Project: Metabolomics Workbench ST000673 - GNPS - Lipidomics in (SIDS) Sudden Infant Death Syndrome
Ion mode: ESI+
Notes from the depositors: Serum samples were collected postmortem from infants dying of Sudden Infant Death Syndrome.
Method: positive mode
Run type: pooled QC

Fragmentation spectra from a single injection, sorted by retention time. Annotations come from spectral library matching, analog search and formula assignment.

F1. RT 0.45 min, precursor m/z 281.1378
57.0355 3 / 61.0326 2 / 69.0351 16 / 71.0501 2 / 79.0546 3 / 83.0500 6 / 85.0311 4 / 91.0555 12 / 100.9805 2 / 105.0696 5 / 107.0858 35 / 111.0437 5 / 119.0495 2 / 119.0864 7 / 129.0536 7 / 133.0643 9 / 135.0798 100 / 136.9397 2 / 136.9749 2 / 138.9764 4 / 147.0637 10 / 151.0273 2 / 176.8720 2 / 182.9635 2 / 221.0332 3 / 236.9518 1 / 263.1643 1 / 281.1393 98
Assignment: The ion is C15H21O5+.
Fragment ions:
- 83.0500 C5H7O+
- 105.0696 C8H9+
- 107.0858 C8H11+
- 111.0437 C6H7O2+
- 119.0864 C9H11+
- 133.0643 C9H9O+
- 135.0798 C9H11O+
- 281.1393 C15H21O5+ (precursor)

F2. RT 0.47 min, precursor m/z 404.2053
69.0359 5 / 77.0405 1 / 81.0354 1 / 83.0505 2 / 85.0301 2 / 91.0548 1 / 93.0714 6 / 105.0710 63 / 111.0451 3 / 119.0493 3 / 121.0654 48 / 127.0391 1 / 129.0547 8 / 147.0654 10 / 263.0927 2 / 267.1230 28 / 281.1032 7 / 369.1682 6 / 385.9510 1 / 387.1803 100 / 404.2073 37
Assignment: C22H30NO6+; most likely C22H26O6 as [M+NH4]+. No structure assigned.
Structure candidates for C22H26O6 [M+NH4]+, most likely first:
- Cc1ccc(C2OC3COC(c4ccc(C)cc4)OC3C(C(O)CO)O2)cc1, p=0.47
- Cc1cccc(C2OC3COC(c4cccc(C)c4)OC3C(C(O)CO)O2)c1, p=0.06
- Cc1ccccc1C1OC2COC(c3ccccc3C)OC2C(C(O)CO)O1, p=0.05
- Cc1ccc(C2OCC(C3OC(c4ccc(C)cc4)OC3C(O)CO)O2)cc1, p=0.04
- not listed, p=0.38
Fragment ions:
- 105.0710 C8H9+
- 121.0654 C8H9O+
- 129.0547 C6H9O3+
- 147.0654 C6H11O4+
- 267.1230 C14H19O5+
- 281.1032 C14H17O6+
- 369.1682 C22H25O5+ (H2O + NH3 lost)
- 387.1803 C22H27O6+ (NH3 lost)
- 404.2073 C22H30NO6+ (precursor)

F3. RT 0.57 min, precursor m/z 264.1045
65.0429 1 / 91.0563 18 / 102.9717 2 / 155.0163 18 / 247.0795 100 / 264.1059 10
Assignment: The ion is C14H18NO2S+. Likely class: Benzene and substituted derivatives.
Fragment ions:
- 155.0163 C7H7O2S+
- 247.0795 C14H15O2S+ (NH3 lost)
- 264.1059 C14H18NO2S+ (precursor)

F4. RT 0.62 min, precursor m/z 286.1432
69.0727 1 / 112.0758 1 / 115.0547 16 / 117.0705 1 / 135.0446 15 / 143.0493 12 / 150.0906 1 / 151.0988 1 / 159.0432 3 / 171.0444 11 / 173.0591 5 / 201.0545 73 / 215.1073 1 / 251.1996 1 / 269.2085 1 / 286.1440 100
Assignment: Putatively Piperine (C17H19NO3, [M+H]+): O=C(C=CC=Cc1ccc2c(c1)OCO2)N1CCCCC1. (Alkaloids and derivatives).
Fragment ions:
- 115.0547 C9H7+
- 135.0446 C8H7O2+
- 143.0493 C10H7O+
- 171.0444 C11H7O2+
- 173.0591 C11H9O2+ (piece *C=CC=Cc1ccc2c(c1)OCO2)
- 201.0545 C12H9O3+ (piece *C(=O)C=CC=Cc1ccc2c(c1)OCO2)
- 286.1440 C17H20NO3+ (precursor)

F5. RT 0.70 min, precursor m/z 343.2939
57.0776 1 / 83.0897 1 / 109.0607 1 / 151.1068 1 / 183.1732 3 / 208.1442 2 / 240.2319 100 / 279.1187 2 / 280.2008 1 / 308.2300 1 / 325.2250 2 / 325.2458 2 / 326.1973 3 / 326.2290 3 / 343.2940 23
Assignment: The ion is C19H39N2O3+.
Fragment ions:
- 240.2319 C15H30NO+
- 343.2940 C19H39N2O3+ (precursor)

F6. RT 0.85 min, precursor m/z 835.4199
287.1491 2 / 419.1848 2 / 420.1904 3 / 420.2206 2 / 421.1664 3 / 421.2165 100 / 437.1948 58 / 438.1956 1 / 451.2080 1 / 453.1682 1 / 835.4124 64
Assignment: No annotation.

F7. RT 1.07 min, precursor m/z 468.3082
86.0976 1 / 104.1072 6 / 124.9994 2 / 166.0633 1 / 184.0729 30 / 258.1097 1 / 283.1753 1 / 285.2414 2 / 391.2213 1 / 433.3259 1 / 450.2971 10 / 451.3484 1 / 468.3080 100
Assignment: Fragments are those of a lysophosphatidylcholine. Mass fits LPC 14:0, C22H46NO7P, as [M+H]+.
Fragment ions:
- 86.0976 C5H12N+
- 104.1072 C5H14NO+
- 124.9994 C2H6O4P+
- 184.0729 C5H15NO4P+
- 285.2414 C17H33O3+
- 450.2971 C22H45NO6P+ (H2O lost)
- 468.3080 C22H47NO7P+ (precursor)

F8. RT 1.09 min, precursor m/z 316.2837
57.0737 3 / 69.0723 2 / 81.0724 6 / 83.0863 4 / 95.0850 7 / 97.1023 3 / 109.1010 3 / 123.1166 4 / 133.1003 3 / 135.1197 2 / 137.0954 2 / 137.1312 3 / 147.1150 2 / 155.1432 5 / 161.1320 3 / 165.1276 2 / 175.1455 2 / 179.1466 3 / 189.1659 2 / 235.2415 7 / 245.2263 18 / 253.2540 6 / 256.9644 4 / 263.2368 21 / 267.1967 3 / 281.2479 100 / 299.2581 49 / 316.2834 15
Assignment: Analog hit: Nephromopsic acid | CCCCCCCCCCCCCC1OC(=O)C(C)C1C(=O)O | [M+NH4]+ | delta -27.9949 | -CO. 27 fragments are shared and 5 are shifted. That gives C18H34O3 ([M+NH4]+). Treat the relationship as a lead only.
Fragment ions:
- 83.0863 C6H11+
- 95.0850 C7H11+
- 97.1023 C7H13+
- 109.1010 C8H13+
- 123.1166 C9H15+
- 133.1003 C10H13+
- 137.0954 C9H13O+
- 161.1320 C12H17+
- 165.1276 C11H17O+
- 235.2415 C17H31+ (CH7NO3 lost)
- 245.2263 C18H29+ (H9NO3 lost)
- 253.2540 C17H33O+ (CH5NO2 lost)
- 263.2368 C18H31O+ (2 H2O + NH3 lost)
- 281.2479 C18H33O2+ (H2O + NH3 lost)
- 299.2581 C18H35O3+ (NH3 lost)
- 316.2834 C18H38NO3+ (precursor)

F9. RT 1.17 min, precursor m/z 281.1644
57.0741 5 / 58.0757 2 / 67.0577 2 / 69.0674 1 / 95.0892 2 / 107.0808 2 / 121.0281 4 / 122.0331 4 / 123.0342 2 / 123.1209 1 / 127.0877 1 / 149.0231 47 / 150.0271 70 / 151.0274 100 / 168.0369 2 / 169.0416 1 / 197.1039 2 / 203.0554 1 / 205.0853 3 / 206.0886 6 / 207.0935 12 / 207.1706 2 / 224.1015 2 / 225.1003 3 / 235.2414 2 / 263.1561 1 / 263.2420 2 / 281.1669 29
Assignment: Unassigned.

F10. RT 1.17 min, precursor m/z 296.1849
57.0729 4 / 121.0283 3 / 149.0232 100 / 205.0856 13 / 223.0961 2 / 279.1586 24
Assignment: [M+NH4]+ of C16H22O4: Dibutyl phthalate, CCCCOC(=O)c1ccccc1C(=O)OCCCC, or an isomer much like it.
Structure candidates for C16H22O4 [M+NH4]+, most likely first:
- Dibutyl phthalate, CCCCOC(=O)c1ccccc1C(=O)OCCCC, p=0.90
- Diisobutyl phthalate, CC(C)COC(=O)c1ccccc1C(=O)OCC(C)C, p=0.03
- not listed, p=0.07
Fragment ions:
- 149.0232 C8H5O3+
- 279.1586 C16H23O4+ (NH3 lost)

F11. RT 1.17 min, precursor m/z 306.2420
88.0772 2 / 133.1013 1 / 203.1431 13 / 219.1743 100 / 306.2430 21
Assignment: The ion is C19H32NO2+. Likely class: Benzene and substituted derivatives.
Fragment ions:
- 203.1431 C14H19O+
- 219.1743 C15H23O+ (C4H9NO lost)
- 306.2430 C19H32NO2+ (precursor)

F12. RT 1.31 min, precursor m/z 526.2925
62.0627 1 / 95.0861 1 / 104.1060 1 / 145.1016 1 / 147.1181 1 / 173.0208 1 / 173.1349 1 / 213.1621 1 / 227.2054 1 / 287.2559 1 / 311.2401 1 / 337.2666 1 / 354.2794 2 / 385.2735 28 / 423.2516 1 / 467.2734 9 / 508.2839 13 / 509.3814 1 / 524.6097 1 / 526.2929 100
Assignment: lysophosphatidylethanolamine; LPE 22:6; C27H44NO7P; [M+H]+.
Fragment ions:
- 385.2735 C25H37O3+
- 508.2839 C27H43NO6P+ (H2O lost)
- 526.2929 C27H45NO7P+ (precursor)

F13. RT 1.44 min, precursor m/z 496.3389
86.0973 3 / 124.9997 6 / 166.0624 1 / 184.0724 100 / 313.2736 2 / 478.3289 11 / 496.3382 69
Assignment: The ion is C24H51NO7P+. Likely class: Glycerophospholipids.
Fragment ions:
- 124.9997 C2H6O4P+
- 184.0724 C5H15NO4P+
- 478.3289 C24H49NO6P+ (H2O lost)
- 496.3382 C24H51NO7P+ (precursor)

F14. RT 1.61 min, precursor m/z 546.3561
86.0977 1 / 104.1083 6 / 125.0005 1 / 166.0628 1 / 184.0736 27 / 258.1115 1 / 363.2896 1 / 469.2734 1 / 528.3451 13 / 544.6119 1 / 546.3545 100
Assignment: Lipid: LPC 20:3 (C28H52NO7P, [M+H]+). The chain is known only by its carbons and double bonds.
Fragment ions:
- 104.1083 C5H14NO+
- 125.0005 C2H6O4P+
- 184.0736 C5H15NO4P+
- 528.3451 C28H51NO6P+ (H2O lost)
- 546.3545 C28H53NO7P+ (precursor)

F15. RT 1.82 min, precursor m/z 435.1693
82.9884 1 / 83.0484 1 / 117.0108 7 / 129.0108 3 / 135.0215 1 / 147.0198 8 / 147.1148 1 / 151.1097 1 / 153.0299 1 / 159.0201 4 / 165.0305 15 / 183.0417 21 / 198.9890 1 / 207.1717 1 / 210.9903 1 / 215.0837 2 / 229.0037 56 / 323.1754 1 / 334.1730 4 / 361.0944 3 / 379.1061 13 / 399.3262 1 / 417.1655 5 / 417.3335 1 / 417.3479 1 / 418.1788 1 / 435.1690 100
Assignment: C19H33O7P2+; most likely C19H32O7P2 as [M+H]+. No structure assigned. Likely class: Benzene and substituted derivatives.
Structure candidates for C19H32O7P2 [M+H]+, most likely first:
- CC(C)(C)c1ccc(OP2OCC(CO)(COP(O)O)CO2)c(C(C)(C)C)c1 (in silico), p=0.20
- not listed, p=0.80
Fragment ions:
- 147.0198 C5H8O3P+
- 159.0201 C6H8O3P+
- 165.0305 C5H10O4P+
- 379.1061 C15H25O7P2+ (C4H8 lost)
- 435.1690 C19H33O7P2+ (precursor)

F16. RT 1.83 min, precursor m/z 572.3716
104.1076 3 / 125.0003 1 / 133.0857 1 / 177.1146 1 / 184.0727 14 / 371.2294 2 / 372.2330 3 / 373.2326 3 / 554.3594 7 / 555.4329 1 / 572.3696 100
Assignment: lysophosphatidylcholine; LPC 22:4; C30H54NO7P; [M+H]+.
Fragment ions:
- 104.1076 C5H14NO+
- 125.0003 C2H6O4P+
- 184.0727 C5H15NO4P+
- 372.2330 C19H35NO4P+
- 554.3594 C30H53NO6P+ (H2O lost)
- 572.3696 C30H55NO7P+ (precursor)

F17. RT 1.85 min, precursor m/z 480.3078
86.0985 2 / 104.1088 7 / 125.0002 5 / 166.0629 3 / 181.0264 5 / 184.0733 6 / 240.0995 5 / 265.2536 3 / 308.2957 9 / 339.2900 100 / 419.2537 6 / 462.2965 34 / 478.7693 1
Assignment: The ion is C23H47NO7P+. Likely class: Glycerophospholipids.
Fragment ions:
- 125.0002 C2H6O4P+
- 181.0264 C5H10O5P+
- 184.0733 C5H15NO4P+
- 240.0995 C8H19NO5P+
- 308.2957 C20H38NO+
- 339.2900 C21H39O3+
- 419.2537 C21H40O6P+ (C2H7NO lost)
- 462.2965 C23H45NO6P+ (H2O lost)

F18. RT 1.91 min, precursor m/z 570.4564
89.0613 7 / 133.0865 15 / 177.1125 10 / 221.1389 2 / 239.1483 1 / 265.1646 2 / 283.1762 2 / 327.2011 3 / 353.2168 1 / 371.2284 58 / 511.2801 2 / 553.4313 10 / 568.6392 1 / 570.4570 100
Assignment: C29H64NO9+; most likely C29H60O9 as [M+NH4]+. No structure assigned. Likely class: Organooxygen compounds.
Structure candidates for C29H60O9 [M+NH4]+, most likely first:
- CCCCCCCCCCCC(C)OCCOCCOCCOCCOCCOCCOCCOCCO, p=0.23
- CCCCCCCCCCCCCOCCOCCOCCOCCOCCOCCOCCOCCO, p=0.06
- CCCCCCC(CCCCCC)OCCOCCOCCOCCOCCOCCOCCOCCO (in silico), p=0.03
- not listed, p=0.68
Fragment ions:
- 133.0865 C6H13O3+
- 177.1125 C8H17O4+
- 221.1389 C10H21O5+
- 283.1762 C12H27O7+
- 327.2011 C14H31O8+
- 371.2284 C16H35O9+
- 553.4313 C29H61O9+ (NH3 lost)
- 570.4570 C29H64NO9+ (precursor)

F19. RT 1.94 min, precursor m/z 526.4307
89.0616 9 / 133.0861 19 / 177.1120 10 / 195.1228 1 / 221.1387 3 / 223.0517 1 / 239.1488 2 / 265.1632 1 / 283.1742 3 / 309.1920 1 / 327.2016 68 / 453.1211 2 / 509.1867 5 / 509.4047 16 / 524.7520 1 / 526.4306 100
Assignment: C27H60NO8+; most likely C27H56O8 as [M+NH4]+. No structure assigned. Likely class: Organooxygen compounds.
Fragment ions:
- 283.1742 C12H27O7+
- 327.2016 C14H31O8+
- 509.4047 C27H57O8+ (NH3 lost)
- 526.4306 C27H60NO8+ (precursor)

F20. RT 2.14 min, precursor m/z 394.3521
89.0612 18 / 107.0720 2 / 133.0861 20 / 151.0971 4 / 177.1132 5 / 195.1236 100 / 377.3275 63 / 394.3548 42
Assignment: C21H48NO5+; most likely C21H44O5 as [M+NH4]+. No structure assigned.
Structure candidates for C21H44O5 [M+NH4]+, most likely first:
- 2-[2-[2-(2-tridecoxyethoxy)ethoxy]ethoxy]ethanol, CCCCCCCCCCCCCOCCOCCOCCOCCO, p=0.26
- 2-[2-[2-[2-(11-methyldodecoxy)ethoxy]ethoxy]ethoxy]ethanol, CC(C)CCCCCCCCCCOCCOCCOCCOCCO, p=0.03
- not listed, p=0.71
Fragment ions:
- 151.0971 C6H15O4+
- 195.1236 C8H19O5+
- 377.3275 C21H45O5+ (NH3 lost)
- 394.3548 C21H48NO5+ (precursor)

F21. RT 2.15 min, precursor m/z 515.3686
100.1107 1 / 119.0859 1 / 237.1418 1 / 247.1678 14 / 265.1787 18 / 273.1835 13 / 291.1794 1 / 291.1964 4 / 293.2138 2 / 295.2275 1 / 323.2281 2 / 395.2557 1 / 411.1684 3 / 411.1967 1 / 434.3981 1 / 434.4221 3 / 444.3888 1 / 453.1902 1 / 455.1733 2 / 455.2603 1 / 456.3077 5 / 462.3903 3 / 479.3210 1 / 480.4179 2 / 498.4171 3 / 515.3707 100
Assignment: Unassigned.

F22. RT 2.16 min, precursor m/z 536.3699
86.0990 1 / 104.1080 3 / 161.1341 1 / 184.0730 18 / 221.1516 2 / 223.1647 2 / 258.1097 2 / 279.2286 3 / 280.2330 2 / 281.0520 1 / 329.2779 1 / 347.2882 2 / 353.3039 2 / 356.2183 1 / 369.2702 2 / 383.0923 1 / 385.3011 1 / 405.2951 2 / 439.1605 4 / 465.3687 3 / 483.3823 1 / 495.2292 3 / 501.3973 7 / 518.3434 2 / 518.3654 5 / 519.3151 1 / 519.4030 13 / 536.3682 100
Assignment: lysophosphatidylcholine; LPC 19:1; C27H54NO7P; [M+H]+.
Fragment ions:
- 104.1080 C5H14NO+
- 184.0730 C5H15NO4P+
- 258.1097 C8H21NO6P+
- 353.3039 C22H41O3+
- 356.2183 C15H35NO6P+
- 465.3687 C25H54O5P+ (C2HNO2 lost)
- 536.3682 C27H55NO7P+ (precursor)
